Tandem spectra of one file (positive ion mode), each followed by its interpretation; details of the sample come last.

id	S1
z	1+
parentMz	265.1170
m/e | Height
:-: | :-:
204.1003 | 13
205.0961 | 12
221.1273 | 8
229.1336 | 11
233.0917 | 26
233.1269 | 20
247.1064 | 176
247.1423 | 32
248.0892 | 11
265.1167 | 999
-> The ion is C13H17N2O4+. Confidence 1.00. Retention 186 s.
Annotated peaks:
265.1167 = precursor
247.1064 = C13H15N2O3+ loss of H2O
233.0917 = C12H13N2O3+ loss of CH4O
221.1273 = C12H17N2O2+ loss of CO2
205.0961 = C11H13N2O2+ loss of C2H4O2
204.1003 = C12H14NO2+ loss of CH3NO2

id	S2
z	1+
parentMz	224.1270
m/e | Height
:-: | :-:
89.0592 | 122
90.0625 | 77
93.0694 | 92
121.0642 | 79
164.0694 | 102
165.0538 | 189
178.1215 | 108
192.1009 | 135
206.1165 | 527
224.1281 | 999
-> The ion is C12H18NO3+. Confidence 1.00. Retention 186 s.
Annotated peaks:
224.1281 = precursor
206.1165 = C12H16NO2+ loss of H2O
192.1009 = C11H14NO2+ loss of CH4O
178.1215 = C11H16NO+ loss of CH2O2
165.0538 = C9H9O3+ loss of C3H9N
164.0694 = C9H10NO2+ loss of C3H8O
121.0642 = C8H9O+
93.0694 = C7H9+

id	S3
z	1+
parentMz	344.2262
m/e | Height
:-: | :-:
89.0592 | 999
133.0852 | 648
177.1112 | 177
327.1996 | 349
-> Best structure, with high confidence: heptaethylene glycol, OCCOCCOCCOCCOCCOCCOCCO (C14H30O8, [M+NH4]+). Likely class: Organooxygen compounds. Confidence 0.96. Retention 186 s.
Possible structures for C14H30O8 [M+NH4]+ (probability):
heptaethylene glycol, OCCOCCOCCOCCOCCOCCOCCO: 0.96
not listed: 0.04
Annotated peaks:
327.1996 = C14H31O8+ loss of NH3
177.1112 = C8H17O4+
133.0852 = C6H13O3+
89.0592 = C4H9O2+

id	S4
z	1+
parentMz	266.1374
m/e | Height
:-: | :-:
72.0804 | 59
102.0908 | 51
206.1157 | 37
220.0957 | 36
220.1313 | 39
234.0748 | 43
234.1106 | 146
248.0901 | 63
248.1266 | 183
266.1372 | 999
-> The ion is C14H20NO4+. Confidence 1.00. Retention 184 s.
Annotated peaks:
266.1372 = precursor
248.1266 = C14H18NO3+ loss of H2O
234.1106 = C13H16NO3+ loss of CH4O
220.1313 = C13H18NO2+ loss of CH2O2
220.0957 = C12H14NO3+ loss of C2H6O
206.1157 = C12H16NO2+ loss of C2H4O2
102.0908 = C5H12NO+
72.0804 = C4H10N+

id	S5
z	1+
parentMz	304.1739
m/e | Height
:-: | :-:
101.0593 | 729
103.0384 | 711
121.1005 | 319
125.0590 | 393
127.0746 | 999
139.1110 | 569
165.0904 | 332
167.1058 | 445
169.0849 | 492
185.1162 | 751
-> The ion is C14H26NO6+. Confidence 1.00. Retention 185 s.
Annotated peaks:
185.1162 = C10H17O3+
169.0849 = C9H13O3+
167.1058 = C10H15O2+
165.0904 = C10H13O2+
139.1110 = C9H15O+
127.0746 = C7H11O2+
125.0590 = C7H9O2+
121.1005 = C9H13+
103.0384 = C4H7O3+
101.0593 = C5H9O2+

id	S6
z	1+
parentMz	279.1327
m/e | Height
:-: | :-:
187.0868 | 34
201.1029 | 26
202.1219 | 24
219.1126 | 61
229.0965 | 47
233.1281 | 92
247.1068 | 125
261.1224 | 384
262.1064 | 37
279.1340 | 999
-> Ion formula probably C14H19N2O4+. Confidence 0.86. Retention 181 s.
Annotated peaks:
279.1340 = precursor
262.1064 = C14H16NO4+ loss of NH3
261.1224 = C14H17N2O3+ loss of H2O
247.1068 = C13H15N2O3+ loss of CH4O
233.1281 = C13H17N2O2+ loss of CH2O2
229.0965 = C13H13N2O2+ loss of CH6O2
202.1219 = C13H16NO+ loss of CH3NO3

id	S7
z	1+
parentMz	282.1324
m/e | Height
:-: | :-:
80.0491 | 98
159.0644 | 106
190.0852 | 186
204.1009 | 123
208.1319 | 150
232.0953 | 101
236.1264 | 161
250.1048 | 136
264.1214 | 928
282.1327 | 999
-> Likely formula C14H19NO5 ([M+H]+, ion C14H20NO5+). Confidence 0.92. Retention 184 s.
Annotated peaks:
282.1327 = precursor
264.1214 = C14H18NO4+ loss of H2O
236.1264 = C13H18NO3+ loss of CH2O2
232.0953 = C13H14NO3+ loss of CH6O2
208.1319 = C12H18NO2+ loss of C2H2O3
204.1009 = C12H14NO2+ loss of C2H6O3
190.0852 = C11H12NO2+ loss of C3H8O3
159.0644 = C7H11O4+
80.0491 = C5H6N+

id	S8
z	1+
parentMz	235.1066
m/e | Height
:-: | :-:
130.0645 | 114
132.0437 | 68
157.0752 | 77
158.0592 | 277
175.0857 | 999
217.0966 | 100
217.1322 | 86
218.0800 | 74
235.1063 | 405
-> The ion is C12H15N2O3+. Confidence 1.00. Retention 178 s.
Annotated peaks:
235.1063 = precursor
218.0800 = C12H12NO3+ loss of NH3
217.0966 = C12H13N2O2+ loss of H2O
175.0857 = C10H11N2O+ loss of C2H4O2
158.0592 = C10H8NO+ loss of C2H7NO2
157.0752 = C10H9N2+ loss of C2H6O3
132.0437 = C8H6NO+
130.0645 = C9H8N+

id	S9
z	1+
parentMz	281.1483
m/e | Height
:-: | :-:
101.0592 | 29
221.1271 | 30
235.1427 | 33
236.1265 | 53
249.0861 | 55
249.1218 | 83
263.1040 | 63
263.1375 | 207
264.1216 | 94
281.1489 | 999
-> The ion is C14H21N2O4+. Confidence 0.99. Retention 179 s.
Annotated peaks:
281.1489 = precursor
264.1216 = C14H18NO4+ loss of NH3
263.1375 = C14H19N2O3+ loss of H2O
249.1218 = C13H17N2O3+ loss of CH4O
236.1265 = C13H18NO3+ loss of CH3NO
235.1427 = C13H19N2O2+ loss of CH2O2
221.1271 = C12H17N2O2+ loss of C2H4O2
101.0592 = C5H9O2+

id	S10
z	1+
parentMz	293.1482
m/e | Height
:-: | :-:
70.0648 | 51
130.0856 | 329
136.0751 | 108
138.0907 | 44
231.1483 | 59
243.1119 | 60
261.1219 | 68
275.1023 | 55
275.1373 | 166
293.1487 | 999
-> The ion is C15H21N2O4+. Confidence 1.00. Retention 186 s.
Annotated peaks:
293.1487 = precursor
275.1373 = C15H19N2O3+ loss of H2O
261.1219 = C14H17N2O3+ loss of CH4O
243.1119 = C14H15N2O2+ loss of CH6O2
231.1483 = C14H19N2O+ loss of CH2O3
138.0907 = C8H12NO+
136.0751 = C8H10NO+
130.0856 = C6H12NO2+
70.0648 = C4H8N+

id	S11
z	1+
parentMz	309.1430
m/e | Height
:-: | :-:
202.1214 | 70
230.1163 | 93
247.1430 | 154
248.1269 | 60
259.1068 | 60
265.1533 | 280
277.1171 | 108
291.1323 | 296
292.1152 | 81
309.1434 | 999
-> The ion is C15H21N2O5+. Confidence 1.00. Retention 178 s.
Annotated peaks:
309.1434 = precursor
291.1323 = C15H19N2O4+ loss of H2O
277.1171 = C14H17N2O4+ loss of CH4O
265.1533 = C14H21N2O3+ loss of CO2
259.1068 = C14H15N2O3+ loss of CH6O2
248.1269 = C14H18NO3+ loss of CH3NO2
247.1430 = C14H19N2O2+ loss of CH2O3
230.1163 = C14H16NO2+ loss of CH5NO3
202.1214 = C13H16NO+

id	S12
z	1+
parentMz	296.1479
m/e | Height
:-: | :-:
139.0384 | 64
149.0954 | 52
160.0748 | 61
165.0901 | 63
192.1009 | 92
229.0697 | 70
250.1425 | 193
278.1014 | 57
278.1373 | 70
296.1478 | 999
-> Likely formula C15H21NO5 ([M+H]+, ion C15H22NO5+). Confidence 0.86. Retention 188 s.
Annotated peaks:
296.1478 = precursor
278.1373 = C15H20NO4+ loss of H2O
250.1425 = C14H20NO3+ loss of CH2O2
192.1009 = C11H14NO2+
165.0901 = C10H13O2+
160.0748 = C10H10NO+
149.0954 = C10H13O+
139.0384 = C7H7O3+

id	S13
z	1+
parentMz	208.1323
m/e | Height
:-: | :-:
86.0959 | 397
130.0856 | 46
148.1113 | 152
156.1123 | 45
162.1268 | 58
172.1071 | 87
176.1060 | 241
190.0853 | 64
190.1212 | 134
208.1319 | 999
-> The ion is C12H18NO2+. Confidence 0.98. Retention 185 s.
Annotated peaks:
208.1319 = precursor
190.1212 = C12H16NO+ loss of H2O
176.1060 = C11H14NO+ loss of CH4O
162.1268 = C11H16N+ loss of CH2O2
148.1113 = C10H14N+ loss of C2H4O2
130.0856 = C6H12NO2+ loss of C6H6
86.0959 = C5H12N+

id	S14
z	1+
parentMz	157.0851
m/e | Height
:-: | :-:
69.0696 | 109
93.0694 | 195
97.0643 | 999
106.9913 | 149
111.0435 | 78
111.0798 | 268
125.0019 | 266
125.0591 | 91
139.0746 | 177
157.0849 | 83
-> The ion is C8H13O3+. Confidence 1.00. Retention 169 s.
Annotated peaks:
157.0849 = precursor
139.0746 = C8H11O2+ loss of H2O
125.0591 = C7H9O2+ loss of CH4O
111.0798 = C7H11O+ loss of CH2O2
111.0435 = C6H7O2+ loss of C2H6O
97.0643 = C6H9O+ loss of C2H4O2
93.0694 = C7H9+ loss of CH2O2 + H2O
69.0696 = C5H9+ loss of C3H4O3

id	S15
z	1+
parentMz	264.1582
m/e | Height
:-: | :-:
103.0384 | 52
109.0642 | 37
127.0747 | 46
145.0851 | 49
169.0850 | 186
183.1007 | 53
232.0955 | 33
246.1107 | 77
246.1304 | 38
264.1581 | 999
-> The ion is C15H22NO3+. Confidence 0.92. Retention 175 s.
Annotated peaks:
264.1581 = precursor
183.1007 = C10H15O3+ loss of C5H7N
169.0850 = C9H13O3+ loss of C6H9N
145.0851 = C7H13O3+
127.0747 = C7H11O2+
109.0642 = C7H9O+
103.0384 = C4H7O3+

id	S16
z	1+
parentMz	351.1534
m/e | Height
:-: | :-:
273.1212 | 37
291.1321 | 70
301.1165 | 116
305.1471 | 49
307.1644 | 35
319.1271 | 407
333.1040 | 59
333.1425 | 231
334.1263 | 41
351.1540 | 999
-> Ion formula probably C17H23N2O6+. Confidence 0.85. Retention 184 s.
Annotated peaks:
351.1540 = precursor
334.1263 = C17H20NO6+ loss of NH3
333.1425 = C17H21N2O5+ loss of H2O
319.1271 = C16H19N2O5+ loss of CH4O
307.1644 = C16H23N2O4+ loss of CO2
305.1471 = C16H21N2O4+ loss of CH2O2
301.1165 = C16H17N2O4+ loss of CH6O2
291.1321 = C15H19N2O4+ loss of C2H4O2
273.1212 = C15H17N2O3+ loss of C2H6O3

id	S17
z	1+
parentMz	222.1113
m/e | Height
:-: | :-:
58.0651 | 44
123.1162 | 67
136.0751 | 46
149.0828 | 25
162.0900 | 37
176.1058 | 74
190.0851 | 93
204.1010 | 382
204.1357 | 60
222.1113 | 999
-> The ion is C12H16NO3+. Confidence 1.00. Retention 183 s.
Annotated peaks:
222.1113 = precursor
204.1010 = C12H14NO2+ loss of H2O
190.0851 = C11H12NO2+ loss of CH4O
176.1058 = C11H14NO+ loss of CH2O2
162.0900 = C10H12NO+ loss of C2H4O2
136.0751 = C8H10NO+ loss of C4H6O2
123.1162 = C9H15+ loss of C3HNO3
58.0651 = C3H8N+

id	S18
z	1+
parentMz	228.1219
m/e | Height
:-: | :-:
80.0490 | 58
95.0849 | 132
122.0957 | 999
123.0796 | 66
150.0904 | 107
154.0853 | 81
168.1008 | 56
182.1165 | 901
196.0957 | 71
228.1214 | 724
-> Likely formula C11H17NO4 ([M+H]+, ion C11H18NO4+). Likely class: Carboxylic acids and derivatives. Confidence 0.91. Retention 171 s.
Possible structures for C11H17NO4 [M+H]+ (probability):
C=C(C)C1CNC(C(=O)O)C1CC(=O)OC (in silico): 0.15
not listed: 0.85
Annotated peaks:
228.1214 = precursor
196.0957 = C10H14NO3+ loss of CH4O
182.1165 = C10H16NO2+ loss of CH2O2
168.1008 = C9H14NO2+ loss of C2H4O2
154.0853 = C8H12NO2+ loss of C3H6O2
150.0904 = C9H12NO+ loss of C2H6O3
123.0796 = C8H11O+
122.0957 = C8H12N+
95.0849 = C7H11+
80.0490 = C5H6N+

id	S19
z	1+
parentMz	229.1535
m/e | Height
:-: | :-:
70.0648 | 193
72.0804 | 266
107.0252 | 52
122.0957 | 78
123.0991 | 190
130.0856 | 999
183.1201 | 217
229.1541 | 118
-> Likely formula C11H20N2O3 ([M+H]+, ion C11H21N2O3+). Likely class: Carboxylic acids and derivatives. Confidence 0.94. Retention 172 s.
Annotated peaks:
229.1541 = precursor
130.0856 = C6H12NO2+ loss of C5H9NO
122.0957 = C8H12N+
72.0804 = C4H10N+
70.0648 = C4H8N+

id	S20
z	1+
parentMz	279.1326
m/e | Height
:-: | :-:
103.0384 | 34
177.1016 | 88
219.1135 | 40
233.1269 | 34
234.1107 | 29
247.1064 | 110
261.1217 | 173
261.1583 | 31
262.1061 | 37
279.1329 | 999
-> Ion formula probably C14H19N2O4+. May be an in-source fragment. Confidence 0.86. Retention 174 s.
Annotated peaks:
279.1329 = precursor
262.1061 = C14H16NO4+ loss of NH3
261.1217 = C14H17N2O3+ loss of H2O
247.1064 = C13H15N2O3+ loss of CH4O
234.1107 = C13H16NO3+ loss of CH3NO
233.1269 = C13H17N2O2+ loss of CH2O2
177.1016 = C10H13N2O+
103.0384 = C4H7O3+

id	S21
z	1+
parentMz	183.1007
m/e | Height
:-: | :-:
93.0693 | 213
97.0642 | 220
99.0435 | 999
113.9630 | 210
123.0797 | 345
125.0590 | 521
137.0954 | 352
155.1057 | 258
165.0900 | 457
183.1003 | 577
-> The ion is C10H15O3+. Confidence 1.00. Retention 180 s.
Annotated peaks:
183.1003 = precursor
165.0900 = C10H13O2+ loss of H2O
155.1057 = C9H15O2+ loss of CO
137.0954 = C9H13O+ loss of CH2O2
125.0590 = C7H9O2+ loss of C3H6O
123.0797 = C8H11O+ loss of C2H4O2
99.0435 = C5H7O2+ loss of C5H8O
97.0642 = C6H9O+ loss of C4H6O2
93.0693 = C7H9+ loss of C3H6O3

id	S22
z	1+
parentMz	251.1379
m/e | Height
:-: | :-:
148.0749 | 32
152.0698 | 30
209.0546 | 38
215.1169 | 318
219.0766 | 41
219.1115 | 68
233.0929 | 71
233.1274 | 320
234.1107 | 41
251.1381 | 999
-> The ion is C13H19N2O3+. Confidence 1.00. Retention 170 s.
Annotated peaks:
251.1381 = precursor
234.1107 = C13H16NO3+ loss of NH3
233.1274 = C13H17N2O2+ loss of H2O
219.1115 = C12H15N2O2+ loss of CH4O
215.1169 = C13H15N2O+ loss of 2 H2O
152.0698 = C8H10NO2+ loss of C5H9NO
148.0749 = C9H10NO+

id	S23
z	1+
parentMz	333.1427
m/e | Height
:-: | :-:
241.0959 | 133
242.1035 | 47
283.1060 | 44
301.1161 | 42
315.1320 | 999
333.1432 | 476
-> The ion is C17H21N2O5+. Confidence 1.00. Retention 177 s.
Annotated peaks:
333.1432 = precursor
315.1320 = C17H19N2O4+ loss of H2O
301.1161 = C16H17N2O4+ loss of CH4O
283.1060 = C16H15N2O3+ loss of CH6O2
241.0959 = C14H13N2O2+ loss of C3H8O3

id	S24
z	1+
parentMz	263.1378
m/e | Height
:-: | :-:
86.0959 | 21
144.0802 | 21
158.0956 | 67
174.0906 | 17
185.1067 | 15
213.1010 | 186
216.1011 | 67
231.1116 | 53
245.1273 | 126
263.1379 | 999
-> The ion is C14H19N2O3+. Confidence 1.00. Retention 169 s.
Annotated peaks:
263.1379 = precursor
245.1273 = C14H17N2O2+ loss of H2O
231.1116 = C13H15N2O2+ loss of CH4O
216.1011 = C13H14NO2+ loss of CH5NO
213.1010 = C13H13N2O+ loss of CH6O2
185.1067 = C12H13N2+ loss of C2H6O3
174.0906 = C11H12NO+ loss of C3H7NO2
158.0956 = C11H12N+
144.0802 = C10H10N+
86.0959 = C5H12N+

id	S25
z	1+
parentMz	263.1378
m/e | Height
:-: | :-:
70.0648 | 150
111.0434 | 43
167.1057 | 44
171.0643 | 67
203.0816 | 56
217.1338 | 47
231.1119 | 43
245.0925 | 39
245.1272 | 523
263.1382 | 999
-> The ion is C14H19N2O3+. May be an in-source fragment. Confidence 0.99. Retention 175 s.
Annotated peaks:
263.1382 = precursor
245.1272 = C14H17N2O2+ loss of H2O
231.1119 = C13H15N2O2+ loss of CH4O
167.1057 = C10H15O2+ loss of C4H4N2O
111.0434 = C6H7O2+
70.0648 = C4H8N+

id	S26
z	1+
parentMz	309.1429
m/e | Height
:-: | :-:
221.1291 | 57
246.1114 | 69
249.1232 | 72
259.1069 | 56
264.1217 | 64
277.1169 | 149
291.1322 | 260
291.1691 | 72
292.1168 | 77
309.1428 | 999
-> The ion is C15H21N2O5+. Confidence 0.99. Retention 185 s.
Annotated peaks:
309.1428 = precursor
292.1168 = C15H18NO5+ loss of NH3
291.1322 = C15H19N2O4+ loss of H2O
277.1169 = C14H17N2O4+ loss of CH4O
264.1217 = C14H18NO4+ loss of CH3NO
259.1069 = C14H15N2O3+ loss of CH6O2
246.1114 = C14H16NO3+ loss of CH5NO2

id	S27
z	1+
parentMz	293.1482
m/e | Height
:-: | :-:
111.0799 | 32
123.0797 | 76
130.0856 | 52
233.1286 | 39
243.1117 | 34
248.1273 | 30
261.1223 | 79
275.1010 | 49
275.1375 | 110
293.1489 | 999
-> The ion is C15H21N2O4+. May be an in-source fragment. Confidence 0.99. Retention 180 s.
Annotated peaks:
293.1489 = precursor
275.1375 = C15H19N2O3+ loss of H2O
261.1223 = C14H17N2O3+ loss of CH4O
248.1273 = C14H18NO3+ loss of CH3NO
243.1117 = C14H15N2O2+ loss of CH6O2
130.0856 = C6H12NO2+
123.0797 = C8H11O+
111.0799 = C7H11O+

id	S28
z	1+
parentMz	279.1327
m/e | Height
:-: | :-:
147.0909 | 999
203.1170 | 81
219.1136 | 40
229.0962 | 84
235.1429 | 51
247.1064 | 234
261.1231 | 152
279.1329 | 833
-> The ion is C14H19N2O4+. Likely class: Nucleoside and nucleotide analogues. Confidence 0.99. Retention 187 s.
Annotated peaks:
279.1329 = precursor
247.1064 = C13H15N2O3+ loss of CH4O
235.1429 = C13H19N2O2+ loss of CO2
229.0962 = C13H13N2O2+ loss of CH6O2
203.1170 = C12H15N2O+ loss of C2H4O3
147.0909 = C9H11N2+

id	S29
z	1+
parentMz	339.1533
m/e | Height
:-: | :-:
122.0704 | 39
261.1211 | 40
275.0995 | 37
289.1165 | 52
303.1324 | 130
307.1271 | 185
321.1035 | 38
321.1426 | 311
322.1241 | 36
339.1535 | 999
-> The ion is C16H23N2O6+. Confidence 0.94. Retention 176 s.
Annotated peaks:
339.1535 = precursor
321.1426 = C16H21N2O5+ loss of H2O
307.1271 = C15H19N2O5+ loss of CH4O
303.1324 = C16H19N2O4+ loss of 2 H2O
289.1165 = C15H17N2O4+ loss of CH6O2
261.1211 = C14H17N2O3+ loss of C2H6O3

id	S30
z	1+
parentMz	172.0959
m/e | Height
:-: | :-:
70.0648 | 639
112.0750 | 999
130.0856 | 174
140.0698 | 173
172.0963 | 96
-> The ion is C8H14NO3+. Confidence 1.00. Retention 179 s.
Annotated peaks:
172.0963 = precursor
140.0698 = C7H10NO2+ loss of CH4O
130.0856 = C6H12NO2+ loss of C2H2O
112.0750 = C6H10NO+ loss of C2H4O2
70.0648 = C4H8N+

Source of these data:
Source given for the study: environmental samples
Preparation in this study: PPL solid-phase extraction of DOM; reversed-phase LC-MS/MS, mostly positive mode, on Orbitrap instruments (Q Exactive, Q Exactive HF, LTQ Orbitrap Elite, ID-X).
Extract: PPL solid-phase extraction
Material: algae extract 15% in marine DOM
Method: laboratory 30
Study: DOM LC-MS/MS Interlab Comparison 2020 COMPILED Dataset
